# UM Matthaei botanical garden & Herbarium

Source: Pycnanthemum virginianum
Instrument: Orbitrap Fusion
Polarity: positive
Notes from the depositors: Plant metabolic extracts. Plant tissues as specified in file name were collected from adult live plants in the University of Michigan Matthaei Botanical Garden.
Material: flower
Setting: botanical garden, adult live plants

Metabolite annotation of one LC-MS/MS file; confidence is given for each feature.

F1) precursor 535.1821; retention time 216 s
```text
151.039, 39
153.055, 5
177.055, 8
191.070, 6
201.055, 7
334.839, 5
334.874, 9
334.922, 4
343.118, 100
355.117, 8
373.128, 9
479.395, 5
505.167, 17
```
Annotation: The ion is C26H31O12+.
Fragment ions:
  373.128: C20H21O7+ (C6H10O5 lost)
  355.117: C20H19O6+ (C6H12O6 lost)
  343.118: C19H19O6+ (C7H12O6 lost)
  201.055: C12H9O3+
  191.070: C11H11O3+
  177.055: C10H9O3+
  153.055: C8H9O3+
  151.039: C8H7O3+

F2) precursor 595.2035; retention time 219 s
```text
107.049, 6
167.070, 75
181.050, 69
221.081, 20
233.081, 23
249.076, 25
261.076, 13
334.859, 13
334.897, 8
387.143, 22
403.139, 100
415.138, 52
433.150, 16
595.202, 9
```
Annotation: The ion is C28H35O14+. Class: Lignan glycosides.
Fragment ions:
  595.202: C28H35O14+ (precursor)
  433.150: C22H25O9+ (C6H10O5 lost)
  415.138: C22H23O8+ (C6H12O6 lost)
  403.139: C21H23O8+ (C7H12O6 lost)
  387.143: C21H23O7+
  261.076: C14H13O5+
  249.076: C13H13O5+
  233.081: C13H13O4+
  221.081: C12H13O4+
  181.050: C9H9O4+
  167.070: C9H11O3+
  107.049: C7H7O+

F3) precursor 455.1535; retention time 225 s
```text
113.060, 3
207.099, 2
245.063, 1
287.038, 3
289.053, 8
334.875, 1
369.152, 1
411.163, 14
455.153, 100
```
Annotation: Likely formula C19H28O11 ([M+Na]+, ion C19H28NaO11+).
Fragment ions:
  455.153: C19H28NaO11+ (precursor)
  411.163: C18H28NaO9+ (CO2 lost)
  369.152: C16H26NaO8+ (C3H2O3 lost)
  289.053: C9H14NaO9+ (C10H14O2 lost)
  287.038: C9H12NaO9+ (C10H16O2 lost)
  245.063: C8H14NaO7+
  207.099: C10H16NaO3+
  113.060: C6H9O2+

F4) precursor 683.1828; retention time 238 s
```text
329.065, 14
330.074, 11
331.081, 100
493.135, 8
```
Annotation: Likely formula C30H34O18 ([M+H]+, ion C30H35O18+). Class: Flavonoids.
Fragment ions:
  493.135: C23H25O12+ (C7H10O6 lost)
  331.081: C17H15O7+
  330.074: C17H14O7+•
  329.065: C17H13O7+

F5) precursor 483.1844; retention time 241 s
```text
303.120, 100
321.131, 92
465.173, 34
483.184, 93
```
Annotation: Likely formula C21H32O11 ([M+Na]+, ion C21H32NaO11+).
Fragment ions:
  483.184: C21H32NaO11+ (precursor)
  465.173: C21H30NaO10+ (H2O lost)
  321.131: C15H22NaO6+ (C6H10O5 lost)
  303.120: C15H20NaO5+ (C6H12O6 lost)

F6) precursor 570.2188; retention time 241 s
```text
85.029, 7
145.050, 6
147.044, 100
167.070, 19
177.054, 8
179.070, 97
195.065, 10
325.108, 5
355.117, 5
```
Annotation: Level 2: Prinsepiol-4-O-Beta-D-Glucopyranoside | C26H32O13 | [M+NH4]+ | COc1cc(C2OCC3(O)C(c4ccc(OC5OC(CO)C(O)C(O)C5O)c(OC)c4)OCC23O)ccc1O Regioisomers cannot be ruled out by MS2. Class: Lignans, neolignans and related compounds > Lignan glycosides.
Fragment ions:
  195.065: C10H11O4+
  179.070: C10H11O3+
  177.054: C10H9O3+
  167.070: C9H11O3+
  147.044: C9H7O2+
  145.050: C6H9O4+
  85.029: C4H5O2+

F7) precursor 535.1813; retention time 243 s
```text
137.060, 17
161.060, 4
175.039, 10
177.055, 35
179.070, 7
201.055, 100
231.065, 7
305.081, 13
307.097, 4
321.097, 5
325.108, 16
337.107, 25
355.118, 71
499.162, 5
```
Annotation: The ion is C26H31O12+.
Fragment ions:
  355.118: C20H19O6+ (C6H12O6 lost)
  337.107: C20H17O5+ (C6H14O7 lost)
  325.108: C19H17O5+
  321.097: C16H17O7+
  307.097: C19H15O4+
  231.065: C13H11O4+
  201.055: C12H9O3+
  179.070: C10H11O3+
  177.055: C10H9O3+
  175.039: C10H7O3+
  161.060: C10H9O2+
  137.060: C8H9O2+

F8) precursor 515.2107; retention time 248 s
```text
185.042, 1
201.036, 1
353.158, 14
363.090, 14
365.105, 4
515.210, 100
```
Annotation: Likely formula C22H36O12 ([M+Na]+, ion C22H36NaO12+). Class: Prenol lipids.
Fragment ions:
  515.210: C22H36NaO12+ (precursor)
  365.105: C12H22NaO11+ (C10H14O lost)
  363.090: C12H20NaO11+ (C10H16O lost)
  353.158: C16H26NaO7+ (C6H10O5 lost)
  201.036: C6H10NaO6+
  185.042: C6H10NaO5+

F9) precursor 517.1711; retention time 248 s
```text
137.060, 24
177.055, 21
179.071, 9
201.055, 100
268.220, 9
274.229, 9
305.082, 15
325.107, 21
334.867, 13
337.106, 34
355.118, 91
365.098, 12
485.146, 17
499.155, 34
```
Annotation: The ion is C26H29O11+.
Fragment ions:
  485.146: C25H25O10+ (CH4O lost)
  355.118: C20H19O6+ (C6H10O5 lost)
  325.107: C19H17O5+ (C7H12O6 lost)
  305.082: C19H13O4+
  201.055: C12H9O3+
  179.071: C10H11O3+
  177.055: C10H9O3+
  137.060: C8H9O2+

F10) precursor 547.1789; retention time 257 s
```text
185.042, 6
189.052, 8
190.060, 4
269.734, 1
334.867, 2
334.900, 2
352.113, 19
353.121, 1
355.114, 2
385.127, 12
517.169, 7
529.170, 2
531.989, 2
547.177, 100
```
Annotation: Likely formula C25H32O12 ([M+Na]+, ion C25H32NaO12+).
Fragment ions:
  547.177: C25H32NaO12+ (precursor)
  529.170: C25H30NaO11+ (H2O lost)
  517.169: C24H30NaO11+ (CH2O lost)
  385.127: C19H22NaO7+ (C6H10O5 lost)
  353.121: C15H22NaO8+ (C10H10O4 lost)
  352.113: C15H21NaO8+•
  190.060: C9H11NaO3+•
  189.052: C9H10NaO3+
  185.042: C6H10NaO5+
Chance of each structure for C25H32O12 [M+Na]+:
  COc1cc(C(=O)C(CO)Oc2ccc(CCCO)cc2OC2OC(CO)C(O)C(O)C2O)ccc1O (in silico) 17%
  none of these 83%

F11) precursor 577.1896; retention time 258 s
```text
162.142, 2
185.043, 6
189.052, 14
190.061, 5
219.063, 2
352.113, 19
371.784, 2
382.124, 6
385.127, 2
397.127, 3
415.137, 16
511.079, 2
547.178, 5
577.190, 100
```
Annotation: Likely formula C26H34O13 ([M+Na]+, ion C26H34NaO13+).
Fragment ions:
  577.190: C26H34NaO13+ (precursor)
  547.178: C25H32NaO12+ (CH2O lost)
  415.137: C20H24NaO8+ (C6H10O5 lost)
  397.127: C20H22NaO7+ (C6H12O6 lost)
  385.127: C19H22NaO7+ (C7H12O6 lost)
  382.124: C16H23NaO9+•
  352.113: C15H21NaO8+•
  219.063: C10H12NaO4+
  190.061: C9H11NaO3+•
  189.052: C9H10NaO3+
  185.043: C6H10NaO5+

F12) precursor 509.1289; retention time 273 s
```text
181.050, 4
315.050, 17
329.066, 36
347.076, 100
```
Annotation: Likely formula C23H24O13 ([M+H]+, ion C23H25O13+).
Fragment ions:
  347.076: C17H15O8+ (C6H10O5 lost)
  329.066: C17H13O7+ (C6H12O6 lost)
  315.050: C16H11O7+ (C7H14O6 lost)
  181.050: C9H9O4+

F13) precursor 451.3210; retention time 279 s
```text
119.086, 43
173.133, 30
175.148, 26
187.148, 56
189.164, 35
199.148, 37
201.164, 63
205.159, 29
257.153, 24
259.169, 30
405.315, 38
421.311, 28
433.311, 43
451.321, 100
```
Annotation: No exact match. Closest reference: Betulonic acid, C=C(C)C1CCC2(C(=O)O)CCC3(C)C(CCC4C5(C)CCC(=O)C(C)(C)C5CCC43C)C12 ([M+H]+ 455.3520), shifted by -4.0313 (-H4). Likely C30H42O3, observed as [M+H]+. The formula is firmer than the structure.
Fragment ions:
  451.321: C30H43O3+ (precursor)
  433.311: C30H41O2+ (H2O lost)
  405.315: C29H41O+ (CH2O2 lost)
  259.169: C17H23O2+ (C13H20O lost)
  201.164: C15H21+
  199.148: C15H19+
  189.164: C14H21+
  187.148: C14H19+
  175.148: C13H19+
  173.133: C13H17+
  119.086: C9H11+

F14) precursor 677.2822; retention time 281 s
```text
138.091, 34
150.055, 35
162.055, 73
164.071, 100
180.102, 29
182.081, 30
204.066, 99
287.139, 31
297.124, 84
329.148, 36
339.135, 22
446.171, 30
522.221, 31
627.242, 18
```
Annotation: Likely formula C35H40N4O10 ([M+H]+, ion C35H41N4O10+). Class: Tetrapyrroles and derivatives.
Fragment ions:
  522.221: C25H34N2O10+•
  446.171: C25H24N3O5+
  339.135: C19H19N2O4+
  329.148: C15H23NO7+•
  297.124: C17H17N2O3+
  287.139: C16H19N2O3+
  204.066: C11H10NO3+
  182.081: C9H12NO3+
  180.102: C10H14NO2+
  164.071: C9H10NO2+
  162.055: C9H8NO2+
  150.055: C8H8NO2+
  138.091: C8H12NO+

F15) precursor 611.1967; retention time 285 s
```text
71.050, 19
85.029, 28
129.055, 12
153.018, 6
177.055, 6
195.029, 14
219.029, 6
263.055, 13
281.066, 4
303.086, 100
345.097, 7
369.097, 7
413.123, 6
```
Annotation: C28H34O15, seen as [M+H]+. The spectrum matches Hesperidin, COc1ccc(C2CC(=O)c3c(O)cc(OC4OC(COC5OC(C)C(O)C(O)C5O)C(O)C(O)C4O)cc3O2)cc1O (MSI level 2). Alternative with the same formula: Neohesperidin (COc1ccc(C2CC(=O)c3c(O)cc(OC4OC(CO)C(O)C(O)C4OC4OC(C)C(O)C(O)C4O)cc3O2)cc1O).
Fragment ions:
  413.123: C22H21O8+ (C6H14O7 lost)
  369.097: C20H17O7+
  345.097: C18H17O7+
  303.086: C16H15O6+
  281.066: C13H13O7+
  263.055: C13H11O6+
  219.029: C11H7O5+
  195.029: C9H7O5+
  177.055: C10H9O3+
  153.018: C7H5O4+
  129.055: C6H9O3+
  85.029: C4H5O2+
  71.050: C4H7O+

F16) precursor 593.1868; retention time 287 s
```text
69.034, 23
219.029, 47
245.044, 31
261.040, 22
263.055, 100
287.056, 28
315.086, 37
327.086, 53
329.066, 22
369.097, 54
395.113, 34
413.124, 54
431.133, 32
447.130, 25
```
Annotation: The ion is C28H33O14+.
Fragment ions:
  447.130: C22H23O10+ (C6H10O4 lost)
  431.133: C22H23O9+ (C6H10O5 lost)
  413.124: C22H21O8+ (C6H12O6 lost)
  395.113: C22H19O7+ (C6H14O7 lost)
  369.097: C20H17O7+
  329.066: C17H13O7+
  327.086: C18H15O6+
  315.086: C17H15O6+
  287.056: C15H11O6+
  263.055: C13H11O6+
  261.040: C13H9O6+
  245.044: C13H9O5+
  219.029: C11H7O5+
  69.034: C4H5O+

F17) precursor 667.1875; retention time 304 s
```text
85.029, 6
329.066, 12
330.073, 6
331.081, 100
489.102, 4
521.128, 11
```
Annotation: Likely formula C30H34O17 ([M+H]+, ion C30H35O17+).
Fragment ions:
  521.128: C24H25O13+ (C6H10O4 lost)
  489.102: C23H21O12+ (C7H14O5 lost)
  331.081: C17H15O7+
  329.066: C17H13O7+
  85.029: C4H5O2+

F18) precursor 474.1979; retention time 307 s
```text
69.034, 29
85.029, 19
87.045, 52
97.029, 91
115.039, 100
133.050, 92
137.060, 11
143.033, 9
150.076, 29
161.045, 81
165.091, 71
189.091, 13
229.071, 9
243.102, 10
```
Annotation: The ion is C21H32NO11+.
Fragment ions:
  243.102: C15H15O3+
  229.071: C10H13O6+
  189.091: C12H13O2+
  165.091: C10H13O2+
  161.045: C6H9O5+
  150.076: C5H12NO4+
  143.033: C6H7O4+
  137.060: C8H9O2+
  133.050: C5H9O4+
  115.039: C5H7O3+
  97.029: C5H5O2+
  87.045: C4H7O2+
  85.029: C4H5O2+
  69.034: C4H5O+

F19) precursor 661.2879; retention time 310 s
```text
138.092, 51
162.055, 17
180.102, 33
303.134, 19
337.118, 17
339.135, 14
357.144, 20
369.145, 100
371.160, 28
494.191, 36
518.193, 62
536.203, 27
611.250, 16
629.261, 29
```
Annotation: Likely formula C35H40N4O9 ([M+H]+, ion C35H41N4O9+). Class: Tetrapyrroles and derivatives.
Fragment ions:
  629.261: C34H37N4O8+ (CH4O lost)
  611.250: C34H35N4O7+ (CH6O2 lost)
  536.203: C28H30N3O8+ (C7H11NO lost)
  518.193: C28H28N3O7+ (C7H13NO2 lost)
  494.191: C26H28N3O7+ (C9H13NO2 lost)
  371.160: C20H23N2O5+
  369.145: C20H21N2O5+
  357.144: C19H21N2O5+
  339.135: C19H19N2O4+
  303.134: C16H19N2O4+
  180.102: C10H14NO2+
  162.055: C9H8NO2+
  138.092: C8H12NO+
Chance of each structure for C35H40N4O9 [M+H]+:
  COC(=O)C1C(=O)c2c([nH]c(Cc3[nH]c(C=O)c(C)c3CCO)c2C)C1c1[nH]c(CC2NC(=O)C(C3CO3)=C2C)c(C)c1CCC(=O)O (in silico) 10%
  none of these 90%

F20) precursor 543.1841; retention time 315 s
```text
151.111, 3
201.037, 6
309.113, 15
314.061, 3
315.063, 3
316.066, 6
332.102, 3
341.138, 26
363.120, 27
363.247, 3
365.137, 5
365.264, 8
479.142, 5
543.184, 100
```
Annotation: Likely formula C26H32O11 ([M+Na]+, ion C26H32NaO11+).
Fragment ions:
  543.184: C26H32NaO11+ (precursor)
  365.137: C20H22NaO5+ (C6H10O6 lost)
  363.120: C20H20NaO5+ (C6H12O6 lost)
  341.138: C20H21O5+
  332.102: C19H17NaO4+•
  314.061: C11H15NaO9+•
  309.113: C19H17O4+
  201.037: C6H10NaO6+
  151.111: C10H15O+

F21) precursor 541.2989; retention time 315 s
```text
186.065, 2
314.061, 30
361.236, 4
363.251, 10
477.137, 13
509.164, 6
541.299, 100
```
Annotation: The ion is C26H46NaO10+. Another ion of the same compound would help confirm this.
Fragment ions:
  541.299: C26H46NaO10+ (precursor)
  363.251: C20H36NaO4+ (C6H10O6 lost)
  361.236: C20H34NaO4+ (C6H12O6 lost)
  314.061: C11H15NaO9+•

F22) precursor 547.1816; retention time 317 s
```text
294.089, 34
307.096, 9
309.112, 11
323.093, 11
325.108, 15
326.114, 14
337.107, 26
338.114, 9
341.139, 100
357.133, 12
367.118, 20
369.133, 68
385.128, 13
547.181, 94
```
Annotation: Tentative composition C27H31O12+.
Fragment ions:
  547.181: C27H31O12+ (precursor)
  385.128: C21H21O7+ (C6H10O5 lost)
  369.133: C21H21O6+ (C6H10O6 lost)
  367.118: C21H19O6+ (C6H12O6 lost)
  357.133: C20H21O6+ (C7H10O6 lost)
  341.139: C20H21O5+
  337.107: C20H17O5+
  325.108: C19H17O5+
  323.093: C19H15O5+
  309.112: C19H17O4+
  307.096: C19H15O4+
  294.089: C18H14O4+•

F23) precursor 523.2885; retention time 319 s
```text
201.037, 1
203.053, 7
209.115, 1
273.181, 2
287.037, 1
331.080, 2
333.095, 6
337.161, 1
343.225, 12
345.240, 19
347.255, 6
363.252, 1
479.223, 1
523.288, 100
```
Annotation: Likely formula C26H44O9 ([M+Na]+, ion C26H44NaO9+).
Fragment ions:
  523.288: C26H44NaO9+ (precursor)
  363.252: C22H35O4+ (C4H9NaO5 lost)
  347.255: C20H36NaO3+ (C6H8O6 lost)
  345.240: C20H34NaO3+ (C6H10O6 lost)
  343.225: C20H32NaO3+ (C6H12O6 lost)
  287.037: C9H12NaO9+
  209.115: C10H18NaO3+
  203.053: C6H12NaO6+
  201.037: C6H10NaO6+

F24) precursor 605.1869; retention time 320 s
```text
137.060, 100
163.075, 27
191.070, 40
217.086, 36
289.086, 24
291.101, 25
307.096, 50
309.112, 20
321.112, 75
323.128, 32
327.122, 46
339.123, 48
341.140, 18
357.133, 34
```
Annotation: Likely formula C29H32O14 ([M+H]+, ion C29H33O14+).
Fragment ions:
  357.133: C20H21O6+
  341.140: C20H21O5+
  339.123: C20H19O5+
  327.122: C19H19O5+
  323.128: C20H19O4+
  321.112: C20H17O4+
  309.112: C19H17O4+
  307.096: C19H15O4+
  291.101: C19H15O3+
  289.086: C19H13O3+
  217.086: C13H13O3+
  191.070: C11H11O3+
  163.075: C10H11O2+
  137.060: C8H9O2+

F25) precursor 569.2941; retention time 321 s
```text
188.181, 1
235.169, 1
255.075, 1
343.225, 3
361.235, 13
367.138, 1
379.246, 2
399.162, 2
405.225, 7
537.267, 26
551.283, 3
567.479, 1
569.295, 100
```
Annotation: Likely formula C27H46O11 ([M+Na]+, ion C27H46NaO11+).
Fragment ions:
  569.295: C27H46NaO11+ (precursor)
  551.283: C27H44NaO10+ (H2O lost)
  537.267: C26H42NaO10+ (CH4O lost)
  405.225: C21H34NaO6+ (C6H12O5 lost)
  399.162: C17H28NaO9+ (C10H18O2 lost)
  379.246: C20H36NaO5+ (C7H10O6 lost)
  361.235: C20H34NaO4+
  343.225: C20H32NaO3+
  235.169: C15H23O2+

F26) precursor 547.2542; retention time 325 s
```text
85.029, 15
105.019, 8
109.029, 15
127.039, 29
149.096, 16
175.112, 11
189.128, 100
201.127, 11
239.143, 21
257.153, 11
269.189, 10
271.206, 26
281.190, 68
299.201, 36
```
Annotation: The ion is C29H39O10+.
Fragment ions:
  299.201: C20H27O2+
  281.190: C20H25O+
  271.206: C19H27O+
  257.153: C17H21O2+
  239.143: C17H19O+
  201.127: C14H17O+
  189.128: C13H17O+
  175.112: C12H15O+
  149.096: C10H13O+
  127.039: C6H7O3+
  109.029: C6H5O2+
  105.019: C3H5O4+
  85.029: C4H5O2+

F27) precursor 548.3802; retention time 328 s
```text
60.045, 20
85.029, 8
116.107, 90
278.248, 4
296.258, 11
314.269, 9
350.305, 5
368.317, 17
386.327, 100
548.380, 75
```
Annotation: Tentative composition C28H54NO9+.
Fragment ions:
  548.380: C28H54NO9+ (precursor)
  386.327: C22H44NO4+ (C6H10O5 lost)
  368.317: C22H42NO3+ (C6H12O6 lost)
  350.305: C22H40NO2+ (C6H14O7 lost)
  314.269: C18H36NO3+
  296.258: C18H34NO2+
  278.248: C18H32NO+
  116.107: C6H14NO+
  85.029: C4H5O2+
  60.045: C2H6NO+

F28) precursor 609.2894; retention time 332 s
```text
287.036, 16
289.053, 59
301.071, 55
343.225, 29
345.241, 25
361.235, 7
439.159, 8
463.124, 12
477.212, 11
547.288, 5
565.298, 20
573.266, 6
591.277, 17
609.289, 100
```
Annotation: Likely formula C29H46O12 ([M+Na]+, ion C29H46NaO12+). Class: Prenol lipids.
Fragment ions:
  609.289: C29H46NaO12+ (precursor)
  591.277: C29H44NaO11+ (H2O lost)
  565.298: C28H46NaO10+ (CO2 lost)
  547.288: C28H44NaO9+ (CH2O3 lost)
  361.235: C20H34NaO4+
  345.241: C20H34NaO3+
  343.225: C20H32NaO3+
  301.071: C16H13O6+
  289.053: C9H14NaO9+

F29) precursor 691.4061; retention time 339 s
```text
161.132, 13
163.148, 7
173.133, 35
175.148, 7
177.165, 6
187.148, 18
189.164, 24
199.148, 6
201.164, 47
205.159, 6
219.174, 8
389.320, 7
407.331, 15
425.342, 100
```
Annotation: The ion is C38H59O11+.
Fragment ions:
  425.342: C29H45O2+
  407.331: C29H43O+
  389.320: C29H41+
  219.174: C15H23O+
  205.159: C14H21O+
  201.164: C15H21+
  199.148: C15H19+
  189.164: C14H21+
  187.148: C14H19+
  177.165: C13H21+
  175.148: C13H19+
  173.133: C13H17+
  163.148: C12H19+
  161.132: C12H17+

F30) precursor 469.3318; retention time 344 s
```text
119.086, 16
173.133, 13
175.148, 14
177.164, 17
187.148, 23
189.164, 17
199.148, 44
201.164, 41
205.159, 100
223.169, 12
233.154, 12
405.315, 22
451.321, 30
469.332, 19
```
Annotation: Level 3: related to the [M+H]+ ion of Maslinic acid, CC1(C)CCC2(C(=O)O)CCC3(C)C(=CCC4C5(C)CC(O)C(O)C(C)(C)C5CCC43C)C2C1, with -H4 (-4.0313 Da). Ion C30H45O4+, neutral C30H44O4. Treat the relationship as a lead only.
Fragment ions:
  469.332: C30H45O4+ (precursor)
  405.315: C29H41O+ (CH2O2 + H2O lost)
  205.159: C14H21O+
  201.164: C15H21+
  199.148: C15H19+
  189.164: C14H21+
  187.148: C14H19+
  177.164: C13H21+
  175.148: C13H19+
  173.133: C13H17+
  119.086: C9H11+

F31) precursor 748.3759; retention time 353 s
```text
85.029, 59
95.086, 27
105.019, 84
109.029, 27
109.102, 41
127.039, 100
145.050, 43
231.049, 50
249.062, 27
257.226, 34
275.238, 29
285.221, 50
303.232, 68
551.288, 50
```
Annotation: The ion is C35H58NO16+.
Fragment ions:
  551.288: C32H41NO7+•
  303.232: C20H31O2+
  285.221: C20H29O+
  275.238: C19H31O+
  257.226: C19H29+
  249.062: C9H13O8+
  231.049: C9H11O7+
  145.050: C6H9O4+
  127.039: C6H7O3+
  109.102: C8H13+
  109.029: C6H5O2+
  105.019: C3H5O4+
  95.086: C7H11+
  85.029: C4H5O2+

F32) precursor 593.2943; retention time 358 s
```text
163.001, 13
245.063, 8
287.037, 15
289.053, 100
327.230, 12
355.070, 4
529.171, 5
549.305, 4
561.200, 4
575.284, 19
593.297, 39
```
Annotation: Likely formula C29H46O11 ([M+Na]+, ion C29H46NaO11+). Class: Prenol lipids.
Fragment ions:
  593.297: C29H46NaO11+ (precursor)
  575.284: C29H44NaO10+ (H2O lost)
  549.305: C28H46NaO9+ (CO2 lost)
  327.230: C20H32NaO2+
  289.053: C9H14NaO9+
  287.037: C9H12NaO9+
  245.063: C8H14NaO7+
  163.001: C6H4NaO4+

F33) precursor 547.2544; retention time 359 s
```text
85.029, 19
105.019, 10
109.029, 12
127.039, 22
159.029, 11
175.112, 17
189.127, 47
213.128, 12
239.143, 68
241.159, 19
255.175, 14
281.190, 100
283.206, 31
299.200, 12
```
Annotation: The ion is C29H39O10+.
Fragment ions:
  283.206: C20H27O+
  281.190: C20H25O+
  255.175: C18H23O+
  241.159: C17H21O+
  239.143: C17H19O+
  213.128: C15H17O+
  189.127: C13H17O+
  175.112: C12H15O+
  159.029: C6H7O5+
  127.039: C6H7O3+
  109.029: C6H5O2+
  105.019: C3H5O4+
  85.029: C4H5O2+
